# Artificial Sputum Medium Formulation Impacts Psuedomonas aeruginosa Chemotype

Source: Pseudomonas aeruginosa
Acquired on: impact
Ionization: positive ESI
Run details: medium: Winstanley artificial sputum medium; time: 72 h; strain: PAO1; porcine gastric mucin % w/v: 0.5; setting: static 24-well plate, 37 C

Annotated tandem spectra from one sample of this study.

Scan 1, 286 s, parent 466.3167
158.0815 222 C7H12NO3+ (*C(C)CCC(=O)NCC(=O)O)
159.1169 109 C12H15+
199.1481 182 C15H19+
209.1325 217 C16H17+
211.1479 89 C16H19+
213.1637 217 C16H21+
227.1432 288 C16H19O+
227.1795 136 C17H23+
319.2421 358 C24H31+ (C2H13NO6 lost)
337.2530 755 C24H33O+ (C2H11NO5 lost)
338.2566 185
412.2847 999 C26H38NO3+ (3 H2O lost)
413.2886 280
430.2953 87
Result: Putatively glycocholic acid (C26H43NO6, [M+H]+): CC(CCC(=O)NCC(=O)O)C1CCC2C3C(O)CC4CC(O)CCC4(C)C3CC(O)C12C

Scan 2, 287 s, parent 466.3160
158.0813 254 C7H12NO3+ (*C(C)CCC(=O)NCC(=O)O)
159.1164 133 C12H15+
199.1479 221 C15H19+
209.1326 322 C16H17+
211.1484 170 C16H19+
213.1633 209 C16H21+
225.1639 128 C17H21+
227.1436 331 C16H19O+
227.1795 126 C17H23+
319.2419 331 C24H31+ (C2H13NO6 lost)
337.2527 695 C24H33O+ (C2H11NO5 lost)
338.2562 208
412.2840 999 C26H38NO3+ (3 H2O lost)
413.2882 312
Result: [M+H]+, C26H43NO6, CC(CCC(=O)NCC(=O)O)C1CCC2C3C(O)CC4CC(O)CCC4(C)C3CC(O)C12C, glycocholic acid [level 2]

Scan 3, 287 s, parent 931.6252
225.1633 32
319.2413 27
337.2541 146 C24H33O+
412.2845 999 C26H38NO3+
413.2856 276
414.2859 28
430.2953 635 C26H40NO4+
431.2999 162
432.2999 65
448.3043 199 C26H42NO5+
449.3119 76 C23H45O8+
466.3153 405 C26H44NO6+
467.3237 157 C26H45NO6+•
931.6295 32 C52H87N2O12+ precursor
Result: Ion formula C52H87N2O12+; adduct and structure open.
Structure candidates for C26H43NO6 [2M+H]+, most likely first: glycocholic acid, CC(CCC(=O)NCC(=O)O)C1CCC2C3C(O)CC4CC(O)CCC4(C)C3CC(O)C12C, p=0.30; none of these, p=0.70

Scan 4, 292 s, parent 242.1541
98.9750 781
116.9870 44
145.0524 78
158.0614 85
158.9975 68
159.0680 999 C10H9NO+•
160.0743 138
172.0758 803 C11H10NO+ (C5H10 lost)
173.0806 123
174.0864 44
185.0813 78
198.0906 44 C13H12NO+ (C3H8 lost)
209.0729 126
242.1531 802 C16H20NO+ precursor
Result: Ion formula C16H20NO+; adduct and structure open.

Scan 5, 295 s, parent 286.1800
116.9263 43
159.0676 156 C10H9NO+•
160.0757 226 C10H10NO+ (C8H14O lost)
172.0757 599 C11H10NO+ (C7H14O lost)
173.0794 57
175.0150 128
183.0696 41
184.0759 39 C12H10NO+ (C6H14O lost)
185.0807 44
186.0889 41
240.2317 93
268.1713 163
270.1855 112
286.1801 999 C18H24NO2+ precursor
Result: Likely formula C18H23NO2 ([M+H]+, ion C18H24NO2+).
Structure candidates for C18H23NO2 [M+H]+, most likely first: CC(=O)CCCCCCCc1cc(=O)c2ccccc2[nH]1, p=0.23; CCCCCCC(=O)CCc1cc(=O)c2ccccc2[nH]1 (in silico), p=0.04; none of these, p=0.73

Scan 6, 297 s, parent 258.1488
98.9752 238
130.0641 106 C9H8N+ (C7H12O2 lost)
158.0602 227 C10H8NO+ (C6H12O lost)
159.0680 999 C10H9NO+•
160.0727 111
162.0544 120 C9H8NO2+ (C7H12 lost)
172.0748 357 C11H10NO+ (C5H10O lost)
175.0632 336 C10H9NO2+•
183.0668 135
184.0775 222
186.0921 103 C12H12NO+ (C4H8O lost)
188.0703 87 C11H10NO2+ (C5H10 lost)
198.0929 104
258.1502 511 C16H20NO2+ precursor
Result: Likely formula C16H19NO2 ([M+H]+, ion C16H20NO2+).

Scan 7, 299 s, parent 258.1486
98.9752 218
158.0602 402 C10H8NO+ (C6H12O lost)
159.0680 999 C10H9NO+•
160.0747 113 C10H10NO+ (C6H10O lost)
162.0565 124
172.0754 496 C11H10NO+ (C5H10O lost)
175.0631 239 C10H9NO2+•
183.0677 86
184.0756 159 C12H10NO+ (C4H10O lost)
186.0908 91 C12H12NO+ (C4H8O lost)
188.0710 107 C11H10NO2+ (C5H10 lost)
198.0915 129 C13H12NO+ (C3H8O lost)
210.0920 96 C14H12NO+ (C2H8O lost)
258.1502 505 C16H20NO2+ precursor
Result: Likely formula C16H19NO2 ([M+H]+, ion C16H20NO2+).

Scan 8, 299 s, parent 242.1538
98.9756 517
116.9878 42
130.0632 43
145.0512 72
158.0629 60
159.0677 999 C10H9NO+•
160.0734 84
172.0757 674 C11H10NO+ (C5H10 lost)
173.0821 170
184.0747 41 C12H10NO+ (C4H10 lost)
186.0918 118 C12H12NO+ (C4H8 lost)
198.0926 39
200.1111 38
242.1547 727 C16H20NO+ precursor
Result: Ion formula C16H20NO+; adduct and structure open. Likely class: Quinolines and derivatives.

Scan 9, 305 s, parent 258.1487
98.9752 524
158.0606 207 C10H8NO+ (C6H12O lost)
159.0676 525 C10H9NO+•
162.0554 177 C9H8NO2+ (C7H12 lost)
172.0756 173 C11H10NO+ (C5H10O lost)
175.0632 999 C10H9NO2+•
183.0690 226
184.0762 653 C12H10NO+ (C4H10O lost)
186.0547 130 C11H8NO2+ (C5H12 lost)
188.0715 312 C11H10NO2+ (C5H10 lost)
198.0920 817 C13H12NO+ (C3H8O lost)
199.0955 193
212.1074 140 C14H14NO+ (C2H6O lost)
258.1482 755 C16H20NO2+ precursor
Result: Best formula C16H19NO2 as [M+H]+; not identified further.

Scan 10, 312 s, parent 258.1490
146.0604 152 C9H8NO+ (C7H12O lost)
158.0597 323 C10H8NO+ (C6H12O lost)
159.0678 335 C10H9NO+•
160.0751 116 C10H10NO+ (C6H10O lost)
172.0759 165 C11H10NO+ (C5H10O lost)
175.0630 202 C10H9NO2+•
183.0681 174 C12H9NO+•
184.0757 762 C12H10NO+ (C4H10O lost)
185.0820 127
186.0554 159 C11H8NO2+ (C5H12 lost)
198.0914 999 C13H12NO+ (C3H8O lost)
199.0975 150
212.1073 130 C14H14NO+ (C2H6O lost)
258.1493 985 C16H20NO2+ precursor
Result: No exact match. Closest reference: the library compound, CCCCCC=CCc1c(C)c(O)c2ccccc2[n+]1[O-] ([M+H]+ 286.1802), shifted by -28.0313 (-C2H4). That gives C16H19NO2 ([M+H]+).

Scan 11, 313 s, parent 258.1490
144.0449 132 C9H6NO+ (C7H14O lost)
146.0599 135 C9H8NO+ (C7H12O lost)
158.0608 236 C10H8NO+ (C6H12O lost)
159.0677 318 C10H9NO+•
172.0758 154 C11H10NO+ (C5H10O lost)
175.0621 210 C10H9NO2+•
183.0679 181 C12H9NO+•
184.0756 594 C12H10NO+ (C4H10O lost)
185.0820 147
186.0548 143 C11H8NO2+ (C5H12 lost)
198.0911 975 C13H12NO+ (C3H8O lost)
199.0963 165
212.1070 161 C14H14NO+ (C2H6O lost)
258.1487 999 C16H20NO2+ precursor
Result: Level 3: related to the [M+H]+ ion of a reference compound, CCCCCC=CCc1c(C)c(O)c2ccccc2[n+]1[O-], with -C2H4 (-28.0313 Da). Formula C16H19NO2, [M+H]+. The link is tentative.

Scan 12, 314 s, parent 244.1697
130.0664 15
159.0678 515 C10H9NO+•
160.0718 74
172.0757 118 C11H10NO+ (*CCc1cc(=O)c2ccccc2[nH]1)
173.0810 38
175.0636 17
185.0802 12
186.0892 16
210.0789 20
242.1541 14
244.1695 999 C16H22NO+ precursor
Result: [M+H]+ of C16H21NO: HHQ, CCCCCCCc1cc(=O)c2ccccc2[nH]1.
Structure candidates for C16H21NO [M+H]+, most likely first: HHQ, CCCCCCCc1cc(=O)c2ccccc2[nH]1, p=0.99; none of these, p=0.01
